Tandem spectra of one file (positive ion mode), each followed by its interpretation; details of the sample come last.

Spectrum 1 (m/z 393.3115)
393.3109;999(precursor) 375.3005;673(C23H39N2O2+) 266.2480;505(C17H32NO+) 149.0236;186(C8H5O3+) 376.1796;169 95.0855;159(C7H11+) 81.0701;155(C6H9+) 150.0267;153 109.0648;150(C7H9O+) 347.1848;141 107.0856;139(C8H11+) 303.1954;132 315.1581;129 119.0858;127(C9H11+) 358.2106;123 121.1014;122 133.1011;120 149.0961;117(C10H13O+) 145.1012;114 161.0960;111(C11H13O+) 93.0701;110(C7H9+) 297.1488;108 269.1534;107 358.1776;106 105.0701;100(C8H9+) 109.1012;99(C8H13+) 159.1169;98(C12H15+) 171.1170;97(C13H15+) 157.1016;96(C12H13+) 375.1775;92 147.1170;91(C11H15+) 175.1118;89(C12H15O+) 83.0493;89(C5H7O+) 123.0805;88(C8H11O+) 361.1625;88 135.0804;87(C9H11O+)
Best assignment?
Tentative composition C23H41N2O3+. (p = 0.57). It comes off at 8.4 min.

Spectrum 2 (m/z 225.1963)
225.1958;999(precursor) 100.1121;382(C6H14N+ (*NC1CCCCC1)) 143.1180;72(C7H15N2O+ (*NC(=O)NC1CCCCC1)) 83.0857;49(C6H11+ (*C1CCCCC1)) 210.1253;29 109.0649;23(C7H9O+) 165.0913;20 81.0701;19(C6H9+) 123.0805;16(C8H11O+) 95.0856;15 193.1225;15 109.1012;14 151.1116;14 207.1381;13
Best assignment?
Dicyclohexylurea, O=C(NC1CCCCC1)NC1CCCCC1; C13H24N2O, [M+H]+. No standard was run. Class: Organic carbonic acids and derivatives. (p = 0.95). It comes off at 8.4 min.
Chance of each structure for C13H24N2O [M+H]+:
- Dicyclohexylurea, O=C(NC1CCCCC1)NC1CCCCC1, p=0.95
- something else, p=0.05

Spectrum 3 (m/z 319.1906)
319.1907;999(precursor) 301.1801;706(C19H25O3+) 107.0856;454(C8H11+) 287.1643;402(C18H23O3+) 301.1439;355 259.1694;339(C17H23O2+) 171.1171;337(C13H15+) 273.1849;334(C18H25O2+) 157.1012;325(C12H13+) 259.1332;319(C16H19O3+) 135.0805;308(C9H11O+) 133.1012;297 119.0857;293(C9H11+) 145.1014;289 213.1278;286(C15H17O+) 159.1172;278(C12H15+) 109.0650;265(C7H9O+) 131.0855;265(C10H11+) 283.1696;262(C19H23O2+) 227.1432;253(C16H19O+) 273.1491;252(C17H21O3+) 151.1119;250(C10H15O+) 93.0700;250(C7H9+) 95.0855;245(C7H11+) 217.1228;245(C14H17O2+) 121.1012;238 105.0699;237(C8H9+) 81.0701;237(C6H9+) 185.1324;233(C14H17+) 199.1122;233(C14H15O+) 149.0964;232(C10H13O+) 241.1226;227(C16H17O2+) 163.0756;226(C10H11O2+) 255.1749;224(C18H23O+) 241.1581;206(C17H21O+) 175.1119;205(C12H15O+)
Identity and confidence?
Composition C19H27O4+; not identified further. (p = 1.00). It comes off at 8.5 min.

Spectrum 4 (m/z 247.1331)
211.1119;999(C15H15O+) 247.1331;983(precursor) 169.1013;548(C13H13+) 229.1226;336(C15H17O2+) 183.1171;266(C14H15+) 187.1119;168(C13H15O+) 124.0870;151 187.1480;115 171.0806;114(C12H11O+) 205.1587;98 109.0650;95(C7H9O+) 159.1169;85(C12H15+) 229.1572;79 145.1012;79 189.1276;77(C13H17O+) 201.1275;76(C14H17O+) 105.0700;64(C8H9+) 131.0856;62(C10H11+) 189.0912;54(C12H13O2+) 193.1014;50(C15H13+) 173.0964;47(C12H13O+) 119.0855;47(C9H11+) 147.1168;46(C11H15+) 159.0808;45(C11H11O+) 93.0700;44(C7H9+) 133.1012;42 107.0857;42(C8H11+) 81.0702;40 185.1324;39 173.1325;38 95.0856;36 83.0494;36 177.1279;36 143.0859;35 168.0935;34 157.1015;31
Which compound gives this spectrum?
Composition C15H19O3+; not identified further. (p = 1.00). It comes off at 8.5 min.

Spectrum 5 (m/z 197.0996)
197.0997;999(precursor) 155.0890;754(C9H15S+) 107.0856;460(C8H11+) 89.0421;130(C4H9S+) 153.1387;115 149.0963;91(C10H13O+) 179.1069;62 155.0532;61(C8H11OS+) 153.0738;41(C9H13S+) 79.0544;39(C6H7+) 105.0700;38(C8H9+) 137.0963;37(C9H13O+) 168.1620;37 133.1013;36 123.0804;36(C8H11O+) 95.0856;33(C7H11+) 113.0422;32(C6H9S+) 137.0599;31 135.1170;31(C10H15+) 109.1011;29 121.1010;27 91.0543;26 139.0582;25 161.0960;25 119.0855;25 93.0701;23 109.0652;23 180.0882;22 151.1118;21 81.0700;18 165.0913;17 131.0858;15 150.1039;14 179.0891;14 95.0492;14 169.1016;13
What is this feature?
Composition C11H17OS+; not identified further. (p = 0.92). It comes off at 8.5 min.

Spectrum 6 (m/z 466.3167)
466.3173;999(precursor) 430.2954;435(C26H40NO4+) 109.1013;386(C8H13+) 161.1326;343(C12H17+) 159.1171;341(C12H15+) 135.1169;339(C10H15+) 147.1169;323(C11H15+) 121.1013;318 133.1012;296 187.1483;294(C14H19+) 173.1326;283(C13H17+) 107.0856;282(C8H11+) 95.0856;257(C7H11+) 119.0856;232(C9H11+) 145.1013;227 106.0500;218(C3H8NO3+) 175.1482;208(C13H19+) 149.1326;197(C11H17+) 93.0700;192(C7H9+) 243.2109;181(C18H27+) 81.0701;179(C6H9+) 105.0700;174(C8H9+) 448.3055;148(C26H42NO5+) 325.2528;137(C23H33O+) 84.0810;132(C5H10N+) 236.1495;123(C10H22NO5+) 189.1642;112(C14H21+) 123.1169;110(C9H15+) 412.2852;108(C26H38NO3+) 135.0806;105(C9H11O+) 348.2535;101(C21H34NO3+) 149.0965;99(C10H13O+) 131.0858;95(C10H11+) 165.1277;95(C11H17O+) 163.1117;92(C11H15O+) 307.2421;92(C23H31+)
What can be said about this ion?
Composition C26H44NO6+; not identified further. (p = 1.00). It comes off at 8.5 min.

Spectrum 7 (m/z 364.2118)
347.1857;999(C20H27O5+) 329.1747;885(C20H25O4+) 301.1798;368(C19H25O3+) 287.1642;333(C18H23O3+) 311.1639;292(C20H23O3+) 283.1695;263(C19H23O2+) 269.1536;246(C18H21O2+) 315.1589;213(C19H23O4+) 155.1066;200(C9H15O2+) 364.2138;199(precursor) 145.1013;170 347.1484;165 107.0857;160(C8H11+) 329.1382;130 297.1488;130(C19H21O3+) 119.0858;130(C9H11+) 241.1590;127(C17H21O+) 133.1012;125 227.1433;122(C16H19O+) 135.0804;121(C9H11O+) 95.0855;121(C7H11+) 255.1381;119(C17H19O2+) 171.1174;117(C13H15+) 185.1323;112(C14H17+) 121.1010;111 273.1487;111(C17H21O3+) 109.0648;110(C7H9O+) 185.0962;107(C13H13O+) 183.1166;105(C14H15+) 149.0964;103(C10H13O+) 95.0492;103(C6H7O+) 137.0961;102(C9H13O+) 99.0442;100(C5H7O2+) 251.1435;98(C18H19O+) 109.1012;98(C8H13+) 287.1286;97(C17H19O4+)
Identity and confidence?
Ion C20H30NO5+, likely [M+NH4]+ of C20H26O5; structure open. (p = 0.98). It comes off at 8.5 min.

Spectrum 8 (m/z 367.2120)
139.0754;999(C8H11O2+) 171.1019;832(C9H15O3+) 111.0806;436(C7H11O+) 95.0856;221(C7H11+) 93.0701;220(C7H9+) 109.0650;138(C7H9O+) 95.0493;136(C6H7O+) 332.1936;126 97.0650;124(C6H9O+) 145.1012;121 81.0701;116(C6H9+) 107.0855;112(C8H11+) 159.1171;110(C12H15+) 121.0652;109(C8H9O+) 121.1013;105 125.0961;103(C8H13O+) 350.2054;101 83.0859;92(C6H11+) 119.0856;88(C9H11+) 133.1010;81 315.2332;80 173.0954;77(C12H13O+) 123.0802;77(C8H11O+) 137.0964;76(C9H13O+) 350.1716;76 317.1748;75(C19H25O4+) 135.0804;75(C9H11O+) 131.0857;74(C10H11+) 109.1012;72(C8H13+) 149.0964;70(C10H13O+) 105.0697;68(C8H9+) 177.0909;67(C11H13O2+) 147.0810;67(C10H11O+) 189.1278;67(C13H17O+) 187.1108;65 272.1725;65
Which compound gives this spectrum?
Composition C20H31O6+; not identified further. (p = 1.00). It comes off at 8.6 min.

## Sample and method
Source given for the study: Ocean Environmental Samples
Acquired on: Q Exactive
Setting: ocean, CCE P2107 cruise
Method: Q Exactive
Data set: 220420 CCEP2107JA EnvMetabOrbi
